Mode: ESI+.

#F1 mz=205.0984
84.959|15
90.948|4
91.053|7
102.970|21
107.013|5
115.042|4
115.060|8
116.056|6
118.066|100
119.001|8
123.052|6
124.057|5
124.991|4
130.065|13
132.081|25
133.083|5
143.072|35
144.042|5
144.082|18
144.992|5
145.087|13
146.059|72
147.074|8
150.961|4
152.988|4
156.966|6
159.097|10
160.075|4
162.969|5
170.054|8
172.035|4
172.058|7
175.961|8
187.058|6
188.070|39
Ion formula C11H13N2O2+; adduct and structure open. Class: Indoles and derivatives. Confidence 1.00. It comes off at 1.9 min.
Assigned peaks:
188.070: C11H10NO2+
160.075: C10H10NO+
146.059: C9H8NO+
144.082: C10H10N+
132.081: C9H10N+
130.065: C9H8N+
118.066: C8H8N+

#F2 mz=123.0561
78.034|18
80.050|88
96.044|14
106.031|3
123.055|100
Ion formula C6H7N2O+; adduct and structure open. Class: Pyridines and derivatives. Confidence 1.00. It comes off at 2.1 min.
Assigned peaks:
123.055: C6H7N2O+ (precursor)
96.044: C5H6NO+
80.050: C5H6N+
78.034: C5H4N+

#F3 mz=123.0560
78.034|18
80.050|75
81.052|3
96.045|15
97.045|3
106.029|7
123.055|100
Nicotinamide, NC(=O)c1cccnc1; C6H6N2O, [M+H]+. No standard was run. Confidence 0.91. It comes off at 2.1 min.
Assigned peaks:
123.055: C6H7N2O+ (precursor)
106.029: C6H4NO+
96.045: C5H6NO+
80.050: C5H6N+
78.034: C5H4N+
Structure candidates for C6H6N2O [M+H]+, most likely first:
0.91 Nicotinamide, NC(=O)c1cccnc1
0.09 none of these

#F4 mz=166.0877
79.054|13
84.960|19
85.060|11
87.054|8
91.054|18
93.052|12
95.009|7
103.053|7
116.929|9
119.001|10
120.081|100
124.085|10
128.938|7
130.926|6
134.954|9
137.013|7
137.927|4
C9H12NO2+; most likely C9H11NO2 as [M+H]+. No structure assigned. Confidence 0.94. It comes off at 2.1 min.
Assigned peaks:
120.081: C8H10N+
103.053: C8H7+
91.054: C7H7+
79.054: C6H7+
Structure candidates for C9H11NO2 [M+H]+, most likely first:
0.29 Phenylalanine, NC(Cc1ccccc1)C(=O)O
0.04 2,3,5,6-tetrahydro-1H-indole-2-carboxylic acid, O=C(O)C1CC2=CCCC=C2N1
0.67 none of these

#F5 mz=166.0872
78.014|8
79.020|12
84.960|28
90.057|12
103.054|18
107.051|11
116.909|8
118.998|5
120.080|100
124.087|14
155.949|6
C9H12NO2+; most likely C9H11NO2 as [M+H]+. No structure assigned. Confidence 0.99. It comes off at 2.2 min.
Assigned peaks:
120.080: C8H10N+
107.051: C7H7O+
103.054: C8H7+
Structure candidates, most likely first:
0.30 Phenylalanine, NC(Cc1ccccc1)C(=O)O as [M+H]+
0.11 Cinnamic acid, O=C(O)C=Cc1ccccc1 as [M+NH4]+
0.59 none of these

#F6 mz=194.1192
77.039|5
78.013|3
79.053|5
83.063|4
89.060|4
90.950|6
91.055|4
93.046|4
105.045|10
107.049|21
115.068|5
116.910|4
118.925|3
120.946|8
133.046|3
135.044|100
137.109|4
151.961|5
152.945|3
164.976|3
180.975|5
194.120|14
Ion formula C11H16NO2+; adduct and structure open. Confidence 0.97. It comes off at 2.3 min.
Assigned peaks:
194.120: C11H16NO2+ (precursor)
135.044: C8H7O2+
107.049: C7H7O+
91.055: C7H7+
79.053: C6H7+
77.039: C6H5+

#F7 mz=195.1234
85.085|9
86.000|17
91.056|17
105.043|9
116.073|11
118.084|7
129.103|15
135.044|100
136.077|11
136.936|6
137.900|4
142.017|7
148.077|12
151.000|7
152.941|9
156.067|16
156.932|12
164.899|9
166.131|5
No confident match or formula. It comes off at 2.3 min.

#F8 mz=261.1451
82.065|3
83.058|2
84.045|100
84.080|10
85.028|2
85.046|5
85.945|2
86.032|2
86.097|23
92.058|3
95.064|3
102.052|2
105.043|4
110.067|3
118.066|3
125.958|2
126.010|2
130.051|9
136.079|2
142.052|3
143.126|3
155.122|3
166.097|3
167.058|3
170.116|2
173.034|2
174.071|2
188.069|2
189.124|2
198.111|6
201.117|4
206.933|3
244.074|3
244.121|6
C11H21N2O5+; most likely C11H20N2O5 as [M+H]+. No structure assigned. Confidence 0.90. It comes off at 2.3 min.
Assigned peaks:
244.121: C11H18NO5+
198.111: C10H16NO3+
130.051: C5H8NO3+
86.097: C5H12N+
84.080: C5H10N+
84.045: C4H6NO+

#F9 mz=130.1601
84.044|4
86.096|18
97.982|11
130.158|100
Ion formula C8H20N+; adduct and structure open. Confidence 0.94. It comes off at 2.4 min.
Assigned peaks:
130.158: C8H20N+ (precursor)
86.096: C5H12N+

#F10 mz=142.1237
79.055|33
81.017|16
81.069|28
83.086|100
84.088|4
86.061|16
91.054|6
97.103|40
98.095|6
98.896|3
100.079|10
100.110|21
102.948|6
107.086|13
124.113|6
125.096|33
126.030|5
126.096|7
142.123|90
Ion formula C8H16NO+; adduct and structure open. Confidence 1.00. It comes off at 2.5 min.
Assigned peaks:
142.123: C8H16NO+ (precursor)
125.096: C8H13O+
124.113: C8H14N+
107.086: C8H11+
97.103: C7H13+
86.061: C4H8NO+
83.086: C6H11+
81.069: C6H9+
79.055: C6H7+

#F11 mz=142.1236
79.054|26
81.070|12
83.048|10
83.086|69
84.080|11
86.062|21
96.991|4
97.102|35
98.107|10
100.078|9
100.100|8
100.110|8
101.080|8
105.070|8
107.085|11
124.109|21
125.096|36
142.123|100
Ion formula C8H16NO+; adduct and structure open. Confidence 1.00. It comes off at 2.5 min.
Assigned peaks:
142.123: C8H16NO+ (precursor)
125.096: C8H13O+
107.085: C8H11+
97.102: C7H13+
84.080: C5H10N+
83.086: C6H11+
83.048: C5H7O+
81.070: C6H9+
79.054: C6H7+

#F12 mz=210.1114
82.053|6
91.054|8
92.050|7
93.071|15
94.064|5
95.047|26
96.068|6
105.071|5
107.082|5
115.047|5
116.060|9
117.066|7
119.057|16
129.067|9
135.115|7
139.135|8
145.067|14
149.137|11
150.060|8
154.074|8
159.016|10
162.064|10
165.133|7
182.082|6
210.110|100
C9H17NNaO3+; most likely C9H17NO3 as [M+Na]+. No structure assigned. This ion alone may not settle the call. Confidence 0.91. It comes off at 2.5 min.
Assigned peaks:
210.110: C9H17NNaO3+ (precursor)
105.071: C8H9+
95.047: C4H8NaO+
93.071: C7H9+
92.050: C6H6N+

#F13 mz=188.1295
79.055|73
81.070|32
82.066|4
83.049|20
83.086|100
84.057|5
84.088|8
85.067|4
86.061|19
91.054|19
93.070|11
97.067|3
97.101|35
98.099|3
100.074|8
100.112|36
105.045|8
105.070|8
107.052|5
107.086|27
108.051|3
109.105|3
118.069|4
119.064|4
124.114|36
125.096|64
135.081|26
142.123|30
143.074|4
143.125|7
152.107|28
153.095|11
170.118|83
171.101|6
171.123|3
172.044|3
C9H18NO3+; most likely C9H17NO3 as [M+H]+. No structure assigned. Confidence 0.97. It comes off at 2.5 min.
Assigned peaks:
171.101: C9H15O3+
170.118: C9H16NO2+
152.107: C9H14NO+
142.123: C8H16NO+
135.081: C9H11O+
125.096: C8H13O+
124.114: C8H14N+
107.086: C8H11+
105.070: C8H9+
100.112: C6H14N+
97.101: C7H13+
93.070: C7H9+
91.054: C7H7+
86.061: C4H8NO+
83.086: C6H11+
83.049: C5H7O+
82.066: C5H8N+
81.070: C6H9+
79.055: C6H7+
Structure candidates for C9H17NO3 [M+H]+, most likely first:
0.20 9-amino-9-oxononanoic acid, NC(=O)CCCCCCCC(=O)O
0.80 none of these

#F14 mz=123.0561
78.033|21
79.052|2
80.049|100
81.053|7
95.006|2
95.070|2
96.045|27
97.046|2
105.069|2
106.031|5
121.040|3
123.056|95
Ion formula C6H7N2O+; adduct and structure open. Confidence 1.00. It comes off at 2.5 min.
Assigned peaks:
123.056: C6H7N2O+ (precursor)
106.031: C6H4NO+
96.045: C5H6NO+
80.049: C5H6N+
78.033: C5H4N+

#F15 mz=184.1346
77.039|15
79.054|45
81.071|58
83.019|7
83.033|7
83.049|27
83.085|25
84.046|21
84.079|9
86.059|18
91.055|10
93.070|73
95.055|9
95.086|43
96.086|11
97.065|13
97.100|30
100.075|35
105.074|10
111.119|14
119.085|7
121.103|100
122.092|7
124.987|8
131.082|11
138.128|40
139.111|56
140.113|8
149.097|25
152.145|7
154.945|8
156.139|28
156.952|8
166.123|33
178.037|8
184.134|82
Ion formula C10H18NO2+; adduct and structure open. Confidence 1.00. It comes off at 2.5 min.
Assigned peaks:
184.134: C10H18NO2+ (precursor)
166.123: C10H16NO+
156.139: C9H18NO+
149.097: C10H13O+
139.111: C9H15O+
138.128: C9H16N+
121.103: C9H13+
119.085: C9H11+
100.075: C5H10NO+
97.100: C7H13+
97.065: C6H9O+
95.086: C7H11+
93.070: C7H9+
91.055: C7H7+
86.059: C4H8NO+
84.046: C4H6NO+
83.085: C6H11+
83.049: C5H7O+
81.071: C6H9+
79.054: C6H7+
77.039: C6H5+

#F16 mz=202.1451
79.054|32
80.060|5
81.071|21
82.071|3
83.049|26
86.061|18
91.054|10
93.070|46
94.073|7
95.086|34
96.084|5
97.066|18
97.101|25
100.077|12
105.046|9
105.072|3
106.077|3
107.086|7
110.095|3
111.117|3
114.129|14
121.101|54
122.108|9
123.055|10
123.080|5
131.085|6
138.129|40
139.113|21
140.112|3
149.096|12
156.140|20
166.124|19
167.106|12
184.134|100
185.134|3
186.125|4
Ion formula C10H20NO3+; adduct and structure open. Confidence 1.00. It comes off at 2.6 min.
Assigned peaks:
184.134: C10H18NO2+
167.106: C10H15O2+
166.124: C10H16NO+
156.140: C9H18NO+
149.096: C10H13O+
139.113: C9H15O+
138.129: C9H16N+
131.085: C10H11+
123.080: C8H11O+
121.101: C9H13+
114.129: C7H16N+
107.086: C8H11+
100.077: C5H10NO+
97.101: C7H13+
97.066: C6H9O+
95.086: C7H11+
93.070: C7H9+
91.054: C7H7+
86.061: C4H8NO+
83.049: C5H7O+
81.071: C6H9+
79.054: C6H7+

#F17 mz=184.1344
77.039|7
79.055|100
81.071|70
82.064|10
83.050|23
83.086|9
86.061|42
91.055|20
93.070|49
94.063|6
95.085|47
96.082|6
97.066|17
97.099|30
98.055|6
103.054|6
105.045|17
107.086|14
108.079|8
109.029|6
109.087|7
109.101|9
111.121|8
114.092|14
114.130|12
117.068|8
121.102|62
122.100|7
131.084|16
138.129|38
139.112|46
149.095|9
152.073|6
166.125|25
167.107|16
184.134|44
Ion formula C10H18NO2+; adduct and structure open. Confidence 1.00. It comes off at 2.6 min.
Assigned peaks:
184.134: C10H18NO2+ (precursor)
167.107: C10H15O2+
166.125: C10H16NO+
139.112: C9H15O+
138.129: C9H16N+
131.084: C10H11+
121.102: C9H13+
114.130: C7H16N+
114.092: C6H12NO+
109.101: C8H13+
107.086: C8H11+
103.054: C8H7+
97.066: C6H9O+
96.082: C6H10N+
95.085: C7H11+
93.070: C7H9+
91.055: C7H7+
86.061: C4H8NO+
83.086: C6H11+
83.050: C5H7O+
82.064: C5H8N+
81.071: C6H9+
79.055: C6H7+
77.039: C6H5+

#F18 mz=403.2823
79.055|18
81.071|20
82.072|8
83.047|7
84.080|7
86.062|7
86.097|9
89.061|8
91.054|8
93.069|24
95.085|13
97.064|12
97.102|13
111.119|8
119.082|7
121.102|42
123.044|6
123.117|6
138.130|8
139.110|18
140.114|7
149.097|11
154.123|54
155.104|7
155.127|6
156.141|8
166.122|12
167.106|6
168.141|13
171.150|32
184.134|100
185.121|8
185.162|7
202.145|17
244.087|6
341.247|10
Ion formula C20H39N2O6+; adduct and structure open. This ion alone may not settle the call. Confidence 0.93. It comes off at 2.6 min.
Assigned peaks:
341.247: C18H33N2O4+
202.145: C10H20NO3+
184.134: C10H18NO2+
171.150: C9H19N2O+
167.106: C10H15O2+
166.122: C10H16NO+
154.123: C9H16NO+
149.097: C10H13O+
138.130: C9H16N+
123.117: C9H15+
123.044: C7H7O2+
121.102: C9H13+
119.082: C4H11N2O2+
111.119: C8H15+
97.102: C7H13+
97.064: C6H9O+
95.085: C7H11+
93.069: C7H9+
91.054: C7H7+
89.061: C4H9O2+
86.097: C5H12N+
86.062: C4H8NO+
84.080: C5H10N+
81.071: C6H9+
79.055: C6H7+

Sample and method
Species: Mus musculus
Acquired on: maXis
Study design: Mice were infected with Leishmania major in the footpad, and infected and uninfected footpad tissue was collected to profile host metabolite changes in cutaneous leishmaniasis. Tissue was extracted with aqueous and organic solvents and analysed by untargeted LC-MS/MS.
Run details: material: footpad tissue
Title: Molecular changes associated with cutaneous leishmaniasis
Repository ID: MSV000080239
